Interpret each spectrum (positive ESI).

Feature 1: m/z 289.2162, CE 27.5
55.0551=30 [C4H7+], 59.0501=62 [C3H7O+], 67.0551=12 [C5H7+], 69.0707=10 [C5H9+], 81.0706=13 [C6H9+], 85.0655=100 [C5H9O+], 91.0546=17 [C7H7+], 93.0705=27 [C7H9+], 95.0862=31 [C7H11+], 99.0811=17 [C6H11O+]
105.0704=13 [C8H9+], 107.0860=13 [C8H11+], 119.0863=19 [C9H11+], 125.0964=34 [C8H13O+], 127.0390=10, 131.0854=16 [C10H11+], 133.1015=14 [C10H13+], 142.0780=8, 143.0856=13 [C11H11+], 145.1014=15 [C11H13+]
147.1169=9 [C11H15+], 157.1015=31 [C12H13+], 158.1091=9, 159.1169=21 [C12H15+], 169.1017=10, 171.1169=9 [C13H15+], 173.1333=35 [C13H17+], 183.1176=29, 197.1332=14, 199.1486=8 [C15H19+]
201.1274=12 [C14H17O+], 215.1432=8 [C15H19O+], 239.1796=22 [C18H23+], 257.1903=12 [C18H25O+], 271.2057=11 [C19H27O+], 289.2167=99 [C19H29O2+ precursor]
-> Ion formula C19H29O2+; adduct and structure open. (p = 1.00).

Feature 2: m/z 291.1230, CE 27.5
55.0552=13 [C4H7+], 57.0344=10 [C3H5O+], 59.0501=23 [C3H7O+], 67.0552=14 [C5H7+], 69.0708=19 [C5H9+], 79.0551=11 [C6H7+], 81.0707=33 [C6H9+], 83.0863=8 [C6H11+], 91.0549=11 [C7H7+], 93.0706=19 [C7H9+]
95.0862=27 [C7H11+], 105.0705=11 [C8H9+], 107.0862=16 [C8H11+], 109.1018=16 [C8H13+], 119.0859=10 [C9H11+], 121.1016=12 [C9H13+], 123.1172=8 [C9H15+], 135.1172=10 [C10H15+], 147.0443=9 [C9H7O2+], 149.1327=10
161.0601=21 [C10H9O2+], 175.0393=11 [C10H7O3+], 175.0758=12 [C11H11O2+], 189.0550=30 [C11H9O3+], 189.0915=13 [C12H13O2+], 190.0627=19 [C11H10O3+•], 203.0704=14 [C12H11O3+], 204.0786=100 [C12H12O3+•], 205.0864=97 [C12H13O3+], 213.0913=13 [C14H13O2+]
217.0862=10 [C13H13O3+], 231.1019=29 [C14H15O3+], 233.0811=19 [C13H13O4+], 259.0967=18 [C15H15O4+], 273.1848=8, 291.1235=97 [C16H19O5+ precursor]
-> Ion formula C16H19O5+; adduct and structure open. (p = 0.99).
Chance of each structure for C16H18O5 [M+H]+: methyl 2-(4-ethyl-7-methyl-2-oxochromen-5-yl)oxypropanoate, CCc1cc(=O)oc2cc(C)cc(OC(C)C(=O)OC)c12 (8%); COC(=O)C(C)Oc1cc(C)c2c(c1)OC(=C(C)C)C2=O (4%); something else (88%)

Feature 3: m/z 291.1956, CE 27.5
55.0188=12 [C3H3O+], 55.0552=39 [C4H7+], 67.0551=31 [C5H7+], 69.0708=10 [C5H9+], 79.0551=53 [C6H7+], 81.0707=53 [C6H9+], 83.0501=8 [C5H7O+], 83.0863=17 [C6H11+], 91.0549=57 [C7H7+], 93.0706=23 [C7H9+]
95.0500=11 [C6H7O+], 95.0863=11 [C7H11+], 97.1019=26 [C7H13+], 105.0705=25 [C8H9+], 107.0498=14 [C7H7O+], 107.0862=23 [C8H11+], 109.1016=9 [C8H13+], 117.0704=31 [C9H9+], 119.0860=60 [C9H11+], 121.0651=15 [C8H9O+]
121.1015=7 [C9H13+], 125.0965=24 [C8H13O+], 129.0702=12 [C10H9+], 131.0858=28 [C10H11+], 133.1015=9 [C10H13+], 135.0808=14 [C9H11O+], 143.0859=15 [C11H11+], 145.1015=27 [C11H13+], 147.0807=45 [C10H11O+], 157.1018=9 [C12H13+]
159.1171=10 [C12H15+], 189.1123=14, 249.1481=7, 255.1754=9 [C18H23O+], 273.1853=100 [C18H25O2+], 291.1958=66 [C18H27O3+ precursor]
-> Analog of FA 18:4;O; mass difference -2.0157, -H2. Likely C18H26O3, observed as [M+H]+. Probably two fewer hydrogens (one more ring or double bond); the site is not known. The formula is firmer than the structure.

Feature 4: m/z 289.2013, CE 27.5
67.0550=20 [C5H7+], 69.0344=34 [C4H5O+], 69.0707=27 [C5H9+], 71.0501=67 [C4H7O+], 79.0548=18 [C6H7+], 81.0707=56 [C6H9+], 91.0550=16 [C7H7+], 93.0703=32 [C7H9+], 95.0861=33 [C7H11+], 97.0656=24 [C6H9O+]
99.0810=19 [C6H11O+], 105.0704=25 [C8H9+], 107.0862=29 [C8H11+], 109.1018=39 [C8H13+], 119.0861=18 [C9H11+], 121.1015=41 [C9H13+], 125.0964=16 [C8H13O+], 127.0393=87 [C6H7O3+], 127.1121=100 [C8H15O+], 133.1014=18 [C10H13+]
137.0964=67 [C9H13O+], 139.1118=14 [C9H15O+], 145.1015=15 [C11H13+], 147.1171=20 [C11H15+], 149.0964=88 [C10H13O+], 155.1070=72 [C9H15O2+], 167.1069=97, 185.1174=18 [C10H17O3+], 201.0905=21, 205.1587=13 [C14H21O+]
217.1587=15 [C15H21O+], 223.1698=77 [C14H23O2+], 235.1695=91 [C15H23O2+], 245.0817=16, 253.1802=46 [C15H25O3+], 271.1909=100 [C15H27O4+]
-> Ion C15H29O5+, likely [M+H]+ of C15H28O5; structure open. (p = 0.92).

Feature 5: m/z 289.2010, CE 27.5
67.0550=19 [C5H7+], 69.0344=24 [C4H5O+], 69.0706=21 [C5H9+], 71.0501=46 [C4H7O+], 79.0550=18 [C6H7+], 81.0707=55 [C6H9+], 83.0497=12 [C5H7O+], 93.0707=28 [C7H9+], 95.0862=29 [C7H11+], 97.0654=24 [C6H9O+]
105.0703=23 [C8H9+], 107.0861=28 [C8H11+], 109.1018=29 [C8H13+], 119.0860=20 [C9H11+], 121.1015=32 [C9H13+], 123.0811=12 [C8H11O+], 125.0969=12 [C8H13O+], 127.0394=100 [C6H7O3+], 127.1121=95 [C8H15O+], 131.0858=13 [C10H11+]
133.1011=16 [C10H13+], 137.0963=61 [C9H13O+], 139.1119=11 [C9H15O+], 147.1173=14 [C11H15+], 149.0964=80 [C10H13O+], 155.1068=77 [C9H15O2+], 167.1069=80, 185.1179=20 [C10H17O3+], 201.0914=14, 223.1696=69 [C14H23O2+]
225.0913=14, 235.1694=72 [C15H23O2+], 245.0811=16, 253.1792=42, 271.0971=13, 271.1914=76 [C15H27O4+]
-> Ion C15H29O5+, likely [M+H]+ of C15H28O5; structure open. (p = 0.92).
